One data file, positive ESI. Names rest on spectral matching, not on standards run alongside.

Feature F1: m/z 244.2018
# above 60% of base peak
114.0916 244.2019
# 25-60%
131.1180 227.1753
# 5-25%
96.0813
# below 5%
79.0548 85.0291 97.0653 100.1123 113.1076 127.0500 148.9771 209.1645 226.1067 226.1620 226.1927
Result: Ion formula C12H26N3O2+; adduct and structure open. Confidence 1.00. Observed at 1.6 min.
Peak assignments: 244.2019 = C12H26N3O2+ (precursor); 227.1753 = C12H23N2O2+ (loss of NH3); 209.1645 = C12H21N2O+ (loss of H2O + NH3); 131.1180 = C6H15N2O+ (loss of C6H11NO); 114.0916 = C6H12NO+ (loss of C6H14N2O); 96.0813 = C6H10N+ (loss of C6H16N2O2)

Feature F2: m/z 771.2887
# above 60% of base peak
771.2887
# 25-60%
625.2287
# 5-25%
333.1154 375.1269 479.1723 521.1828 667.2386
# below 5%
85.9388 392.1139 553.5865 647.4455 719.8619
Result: Unassigned. Observed at 1.8 min.

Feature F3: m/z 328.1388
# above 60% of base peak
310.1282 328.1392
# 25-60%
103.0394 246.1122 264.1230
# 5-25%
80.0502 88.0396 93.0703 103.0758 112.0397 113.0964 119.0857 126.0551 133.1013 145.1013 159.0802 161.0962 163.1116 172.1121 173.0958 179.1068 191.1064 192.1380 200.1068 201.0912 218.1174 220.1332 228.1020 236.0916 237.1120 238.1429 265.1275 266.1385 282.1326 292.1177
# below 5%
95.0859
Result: Ion C15H22NO7+, likely [M+H]+ of C15H21NO7; structure open. Confidence 0.96. Observed at 2.0 min.
Chance of each structure for C15H21NO7 [M+H]+: CC(=CC1OC(=O)C(C)C1O)C1CNC(C(=O)O)C1CC(=O)O, p=12%; CC(=CCC(=O)C(C)C(=O)O)C1CNC(C(=O)O)C1CC(=O)O, p=5%; something else, p=83%
Peak assignments: 328.1392 = C15H22NO7+ (precursor); 310.1282 = C15H20NO6+ (loss of H2O); 292.1177 = C15H18NO5+ (loss of 2 H2O); 266.1385 = C14H20NO4+ (loss of CH2O3); 264.1230 = C14H18NO4+ (loss of CH2O2 + H2O); 246.1122 = C14H16NO3+ (loss of CH6O4); 237.1120 = C13H17O4+ (loss of C2H5NO3); 236.0916 = C12H14NO4+ (loss of C3H8O3); 228.1020 = C14H14NO2+ (loss of CH8O5); 220.1332 = C13H18NO2+ (loss of C2H4O5); 218.1174 = C13H16NO2+ (loss of C2H6O5); 201.0912 = C13H13O2+ (loss of C2H9NO5); 200.1068 = C13H14NO+ (loss of C2H8O6); 192.1380 = C12H18NO+ (loss of C3H4O6); 191.1064 = C12H15O2+ (loss of C3H7NO5); 179.1068 = C11H15O2+ (loss of C4H7NO5); 173.0958 = C12H13O+ (loss of C3H9NO6); 172.1121 = C12H14N+ (loss of C3H8O7); 163.1116 = C11H15O+ (loss of C4H7NO6); 161.0962 = C11H13O+ (loss of C4H9NO6); 159.0802 = C11H11O+ (loss of C4H11NO6); 145.1013 = C11H13+ (loss of C4H9NO7); 133.1013 = C10H13+ (loss of C5H9NO7); 126.0551 = C6H8NO2+; 119.0857 = C9H11+; 113.0964 = C7H13O+; 112.0397 = C5H6NO2+; 103.0758 = C5H11O2+; 103.0394 = C4H7O3+; 95.0859 = C7H11+; 93.0703 = C7H9+; 88.0396 = C3H6NO2+; 80.0502 = C5H6N+

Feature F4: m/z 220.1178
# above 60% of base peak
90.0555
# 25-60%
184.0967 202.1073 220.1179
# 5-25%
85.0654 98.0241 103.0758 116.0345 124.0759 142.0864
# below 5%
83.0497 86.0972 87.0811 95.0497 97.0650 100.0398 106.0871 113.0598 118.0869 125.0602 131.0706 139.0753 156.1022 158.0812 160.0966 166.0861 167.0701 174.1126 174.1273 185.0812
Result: Neutral formula C9H17NO5 ([M+H]+); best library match pantothenic acid, SMILES CC(C)(CO)C(O)C(=O)NCCC(=O)O. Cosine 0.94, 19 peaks. Observed at 1.9 min.
Peak assignments: 220.1179 = C9H18NO5+ (precursor); 202.1073 = C9H16NO4+ (loss of H2O); 184.0967 = C9H14NO3+ (loss of 2 H2O); 174.1126 = C8H16NO3+ (loss of CH2O2); 166.0861 = C9H12NO2+ (loss of 3 H2O); 160.0966 = C7H14NO3+ (*CNC(=O)C(O)C(C)(C)CO); 156.1022 = C8H14NO2+ (loss of CH2O2 + H2O); 142.0864 = C7H12NO2+ (loss of C2H6O3); 131.0706 = C6H11O3+ (*C(=O)C(O)C(C)(C)CO); 124.0759 = C7H10NO+ (loss of C2H8O4); 116.0345 = C4H6NO3+ (*C(=O)NCCC(=O)O); 113.0598 = C6H9O2+ (loss of C3H9NO3); 103.0758 = C5H11O2+ (*C(O)C(C)(C)CO); 100.0398 = C4H6NO2+ (loss of C5H12O3); 98.0241 = C4H4NO2+ (loss of C5H14O3); 95.0497 = C6H7O+ (loss of C3H11NO4); 90.0555 = C3H8NO2+ (loss of C6H10O3); 87.0811 = C5H11O+ (loss of C4H7NO4); 86.0972 = C5H12N+ (loss of C4H6O5); 85.0654 = C5H9O+ (loss of C4H9NO4); 83.0497 = C5H7O+ (loss of C4H11NO4)

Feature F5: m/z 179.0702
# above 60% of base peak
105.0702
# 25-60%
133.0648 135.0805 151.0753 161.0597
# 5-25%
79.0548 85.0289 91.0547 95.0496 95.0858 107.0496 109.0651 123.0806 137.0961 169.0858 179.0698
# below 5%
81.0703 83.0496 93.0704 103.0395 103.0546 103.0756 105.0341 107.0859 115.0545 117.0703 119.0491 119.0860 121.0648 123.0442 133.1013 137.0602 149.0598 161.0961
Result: Ion formula C10H11O3+; adduct and structure open. Confidence 1.00. Observed at 2.4 min.
Peak assignments: 179.0698 = C10H11O3+ (precursor); 161.0597 = C10H9O2+ (loss of H2O); 151.0753 = C9H11O2+ (loss of CO); 135.0805 = C9H11O+ (loss of CO2); 133.0648 = C9H9O+ (loss of CH2O2); 109.0651 = C7H9O+ (loss of C3H2O2); 107.0496 = C7H7O+ (loss of C3H4O2); 105.0702 = C8H9+ (loss of C2H2O3); 95.0858 = C7H11+ (loss of C3O3); 95.0496 = C6H7O+ (loss of C4H4O2); 91.0547 = C7H7+ (loss of C3H4O3); 85.0289 = C4H5O2+ (loss of C6H6O); 79.0548 = C6H7+ (loss of C4H4O3)

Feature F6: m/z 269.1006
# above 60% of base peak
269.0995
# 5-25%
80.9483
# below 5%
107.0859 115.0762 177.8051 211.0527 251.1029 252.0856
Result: Unknown. Observed at 1.7 min.

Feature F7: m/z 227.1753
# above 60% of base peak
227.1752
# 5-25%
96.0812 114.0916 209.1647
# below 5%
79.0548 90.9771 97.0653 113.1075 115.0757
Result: Ion formula C12H23N2O2+; adduct and structure open. Confidence 0.99. Observed at 2.3 min.
Peak assignments: 227.1752 = C12H23N2O2+ (precursor); 209.1647 = C12H21N2O+ (loss of H2O); 115.0757 = C6H11O2+ (loss of C6H12N2); 114.0916 = C6H12NO+ (loss of C6H11NO); 113.1075 = C6H13N2+ (loss of C6H10O2); 96.0812 = C6H10N+ (loss of C6H13NO2); 79.0548 = C6H7+ (loss of C6H16N2O2)

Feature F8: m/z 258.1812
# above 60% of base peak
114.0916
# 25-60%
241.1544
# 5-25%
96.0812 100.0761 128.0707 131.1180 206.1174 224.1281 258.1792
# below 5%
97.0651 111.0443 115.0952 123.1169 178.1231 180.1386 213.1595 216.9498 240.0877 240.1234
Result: Ion C12H24N3O3+, likely [M+H]+ of C12H23N3O3; structure open. Confidence 0.97. Observed at 2.2 min.
Chance of each structure for C12H23N3O3 [M+H]+: NC(=O)CCCCCNC(=O)CCCCC(N)=O (in silico), p=18%; something else, p=82%
Peak assignments: 258.1792 = C12H24N3O3+ (precursor); 241.1544 = C12H21N2O3+ (loss of NH3); 131.1180 = C6H15N2O+ (loss of C6H9NO2); 128.0707 = C6H10NO2+ (loss of C6H14N2O); 114.0916 = C6H12NO+ (loss of C6H12N2O2); 100.0761 = C5H10NO+ (loss of C7H14N2O2); 96.0812 = C6H10N+ (loss of C6H14N2O3)

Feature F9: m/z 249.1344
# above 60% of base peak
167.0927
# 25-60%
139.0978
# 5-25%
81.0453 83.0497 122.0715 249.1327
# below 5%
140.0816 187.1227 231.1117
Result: Formula only (level 4): ion C12H17N4O2+; adduct uncertain. Observed at 2.0 min.
Peak assignments: 249.1327 = C12H17N4O2+ (precursor); 167.0927 = C7H11N4O+ (loss of C5H6O); 139.0978 = C6H11N4+ (loss of C6H6O2); 122.0715 = C6H8N3+ (loss of C6H9NO2); 83.0497 = C5H7O+ (loss of C7H10N4O); 81.0453 = C4H5N2+ (loss of C8H12N2O2)

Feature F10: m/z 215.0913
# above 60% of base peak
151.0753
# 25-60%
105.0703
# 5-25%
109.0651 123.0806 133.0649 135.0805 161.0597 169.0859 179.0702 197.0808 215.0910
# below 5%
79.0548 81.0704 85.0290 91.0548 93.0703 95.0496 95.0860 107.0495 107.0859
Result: Ion formula C10H15O5+; adduct and structure open. Confidence 1.00. Observed at 2.3 min.
Peak assignments: 215.0910 = C10H15O5+ (precursor); 197.0808 = C10H13O4+ (loss of H2O); 179.0702 = C10H11O3+ (loss of 2 H2O); 169.0859 = C9H13O3+ (loss of CH2O2); 161.0597 = C10H9O2+ (loss of 3 H2O); 151.0753 = C9H11O2+ (loss of CH2O2 + H2O); 135.0805 = C9H11O+ (loss of CH4O4); 133.0649 = C9H9O+ (loss of CH6O4); 109.0651 = C7H9O+ (loss of C3H6O4); 105.0703 = C8H9+ (loss of C2H6O5); 91.0548 = C7H7+ (loss of C3H8O5)

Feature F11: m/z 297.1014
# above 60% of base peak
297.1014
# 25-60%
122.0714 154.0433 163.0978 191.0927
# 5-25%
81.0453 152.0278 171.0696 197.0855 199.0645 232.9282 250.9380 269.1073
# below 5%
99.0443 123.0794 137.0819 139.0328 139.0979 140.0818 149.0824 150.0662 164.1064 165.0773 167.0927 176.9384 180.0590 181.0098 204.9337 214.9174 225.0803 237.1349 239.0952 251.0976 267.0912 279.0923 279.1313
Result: Best ion formula, uncertain: C12H17N4O3S+. Confidence 0.59. Observed at 1.9 min.
Peak assignments: 297.1014 = C12H17N4O3S+ (precursor); 279.0923 = C12H15N4O2S+ (loss of H2O); 269.1073 = C11H17N4O2S+ (loss of CO); 251.0976 = C11H15N4OS+ (loss of CH2O2); 199.0645 = C7H11N4OS+ (loss of C5H6O2); 197.0855 = C8H13N4S+ (loss of C4H4O3); 191.0927 = C9H11N4O+ (loss of C3H6O2S); 171.0696 = C6H11N4S+ (loss of C6H6O3); 167.0927 = C7H11N4O+ (loss of C5H6O2S); 163.0978 = C8H11N4+ (loss of C4H6O3S); 154.0433 = C6H8N3S+ (loss of C6H9NO3); 152.0278 = C6H6N3S+ (loss of C6H11NO3); 150.0662 = C7H8N3O+ (loss of C5H9NO2S); 137.0819 = C6H9N4+ (loss of C6H8O3S); 122.0714 = C6H8N3+ (loss of C6H9NO3S); 81.0453 = C4H5N2+

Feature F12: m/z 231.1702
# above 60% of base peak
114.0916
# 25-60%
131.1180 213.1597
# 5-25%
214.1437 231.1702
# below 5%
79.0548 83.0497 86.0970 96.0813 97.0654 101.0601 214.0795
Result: Ion formula C11H23N2O3+; adduct and structure open. Confidence 0.96. Observed at 2.3 min.
Chance of each structure for C11H22N2O3 [M+H]+: 6-(5-hydroxypentanoylamino)hexanamide, NC(=O)CCCCCNC(=O)CCCCO, p=25%; something else, p=75%
Peak assignments: 231.1702 = C11H23N2O3+ (precursor); 214.1437 = C11H20NO3+ (loss of NH3); 213.1597 = C11H21N2O2+ (loss of H2O); 131.1180 = C6H15N2O+ (loss of C5H8O2); 114.0916 = C6H12NO+ (loss of C5H11NO2)

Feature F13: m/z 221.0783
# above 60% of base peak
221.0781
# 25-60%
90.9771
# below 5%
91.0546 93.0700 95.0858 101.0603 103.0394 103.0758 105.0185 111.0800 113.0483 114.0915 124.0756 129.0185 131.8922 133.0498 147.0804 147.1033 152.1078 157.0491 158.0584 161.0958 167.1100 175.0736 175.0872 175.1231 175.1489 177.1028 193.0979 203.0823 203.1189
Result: Unassigned. Observed at 2.3 min.

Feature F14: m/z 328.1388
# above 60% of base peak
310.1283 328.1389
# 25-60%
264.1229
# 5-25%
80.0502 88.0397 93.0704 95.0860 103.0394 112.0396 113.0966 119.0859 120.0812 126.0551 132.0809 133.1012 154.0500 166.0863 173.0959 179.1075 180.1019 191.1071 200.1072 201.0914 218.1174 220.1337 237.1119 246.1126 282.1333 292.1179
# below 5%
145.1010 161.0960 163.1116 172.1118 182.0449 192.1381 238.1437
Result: Ion C15H22NO7+, likely [M+H]+ of C15H21NO7; structure open. Confidence 0.96. Observed at 1.6 min.
Chance of each structure for C15H21NO7 [M+H]+: CC(=CC1OC(=O)C(C)C1O)C1CNC(C(=O)O)C1CC(=O)O, p=11%; CC(=CCC(=O)C(C)C(=O)O)C1CNC(C(=O)O)C1CC(=O)O, p=5%; something else, p=84%
Peak assignments: 328.1389 = C15H22NO7+ (precursor); 310.1283 = C15H20NO6+ (loss of H2O); 292.1179 = C15H18NO5+ (loss of 2 H2O); 282.1333 = C14H20NO5+ (loss of CH2O2); 264.1229 = C14H18NO4+ (loss of CH2O2 + H2O); 246.1126 = C14H16NO3+ (loss of CH6O4); 238.1437 = C13H20NO3+ (loss of C2H2O4); 237.1119 = C13H17O4+ (loss of C2H5NO3); 220.1337 = C13H18NO2+ (loss of C2H4O5); 218.1174 = C13H16NO2+ (loss of C2H6O5); 201.0914 = C13H13O2+ (loss of C2H9NO5); 200.1072 = C13H14NO+ (loss of C2H8O6); 192.1381 = C12H18NO+ (loss of C3H4O6); 191.1071 = C12H15O2+ (loss of C3H7NO5); 182.0449 = C8H8NO4+ (loss of C7H14O3); 180.1019 = C10H14NO2+ (loss of C5H8O5); 179.1075 = C11H15O2+ (loss of C4H7NO5); 173.0959 = C12H13O+ (loss of C3H9NO6); 172.1118 = C12H14N+ (loss of C3H8O7); 166.0863 = C9H12NO2+ (loss of C6H10O5); 163.1116 = C11H15O+ (loss of C4H7NO6); 161.0960 = C11H13O+ (loss of C4H9NO6); 154.0500 = C7H8NO3+ (loss of C8H14O4); 145.1010 = C11H13+ (loss of C4H9NO7); 133.1012 = C10H13+ (loss of C5H9NO7); 132.0809 = C9H10N+ (loss of C6H12O7); 126.0551 = C6H8NO2+; 120.0812 = C8H10N+; 119.0859 = C9H11+; 113.0966 = C7H13O+; 112.0396 = C5H6NO2+; 103.0394 = C4H7O3+; 95.0860 = C7H11+; 93.0704 = C7H9+; 88.0397 = C3H6NO2+; 80.0502 = C5H6N+

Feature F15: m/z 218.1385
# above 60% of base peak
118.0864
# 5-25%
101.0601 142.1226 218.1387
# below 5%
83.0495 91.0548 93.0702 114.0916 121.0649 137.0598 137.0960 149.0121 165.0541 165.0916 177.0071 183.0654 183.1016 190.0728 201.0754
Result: Ion formula C10H20NO4+; adduct and structure open. Confidence 1.00. Observed at 1.9 min.
Peak assignments: 218.1387 = C10H20NO4+ (precursor); 101.0601 = C5H9O2+ (loss of C5H11NO2)

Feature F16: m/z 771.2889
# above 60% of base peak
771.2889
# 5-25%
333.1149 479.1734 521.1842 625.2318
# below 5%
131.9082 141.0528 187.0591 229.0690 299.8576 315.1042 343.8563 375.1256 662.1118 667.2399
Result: Ion C30H52NaO21+, likely [M+Na]+ of C30H52O21; structure open. Confidence 0.98. Observed at 2.0 min.
Peak assignments: 771.2889 = C30H52NaO21+ (precursor); 625.2318 = C24H42NaO17+ (loss of C6H10O4); 521.1842 = C20H34NaO14+; 479.1734 = C18H32NaO13+; 229.0690 = C8H14NaO6+; 141.0528 = C5H10NaO3+

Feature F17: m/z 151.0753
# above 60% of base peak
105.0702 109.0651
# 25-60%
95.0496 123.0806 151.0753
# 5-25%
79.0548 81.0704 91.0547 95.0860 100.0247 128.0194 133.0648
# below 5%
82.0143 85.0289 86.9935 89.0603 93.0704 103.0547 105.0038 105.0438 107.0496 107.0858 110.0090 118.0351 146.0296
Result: Ion formula C9H11O2+; adduct and structure open. Confidence 1.00. Observed at 2.4 min.
Peak assignments: 151.0753 = C9H11O2+ (precursor); 133.0648 = C9H9O+ (loss of H2O); 109.0651 = C7H9O+ (loss of C2H2O); 105.0702 = C8H9+ (loss of CH2O2); 95.0860 = C7H11+ (loss of C2O2); 95.0496 = C6H7O+ (loss of C3H4O); 91.0547 = C7H7+ (loss of C2H4O2); 85.0289 = C4H5O2+ (loss of C5H6); 81.0704 = C6H9+ (loss of C3H2O2); 79.0548 = C6H7+ (loss of C3H4O2)

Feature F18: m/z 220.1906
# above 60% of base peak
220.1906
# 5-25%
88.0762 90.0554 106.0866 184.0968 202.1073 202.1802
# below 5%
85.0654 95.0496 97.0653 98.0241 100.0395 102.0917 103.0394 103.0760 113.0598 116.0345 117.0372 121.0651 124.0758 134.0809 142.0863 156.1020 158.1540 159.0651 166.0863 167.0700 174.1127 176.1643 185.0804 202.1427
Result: Ion formula C11H26NO3+; adduct and structure open. Confidence 0.94. Observed at 1.7 min.
Peak assignments: 220.1906 = C11H26NO3+ (precursor); 202.1802 = C11H24NO2+ (loss of H2O); 106.0866 = C4H12NO2+ (loss of C7H14O); 103.0760 = C5H11O2+ (loss of C6H15NO); 103.0394 = C4H7O3+ (loss of C7H19N); 102.0917 = C5H12NO+ (loss of C6H14O2); 95.0496 = C6H7O+ (loss of C5H19NO2); 90.0554 = C3H8NO2+ (loss of C8H18O); 88.0762 = C4H10NO+ (loss of C7H16O2); 85.0654 = C5H9O+ (loss of C6H17NO2)

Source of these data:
Source given for the study: environmental samples
MS platform: Q Exactive
Method: positive mode
Project: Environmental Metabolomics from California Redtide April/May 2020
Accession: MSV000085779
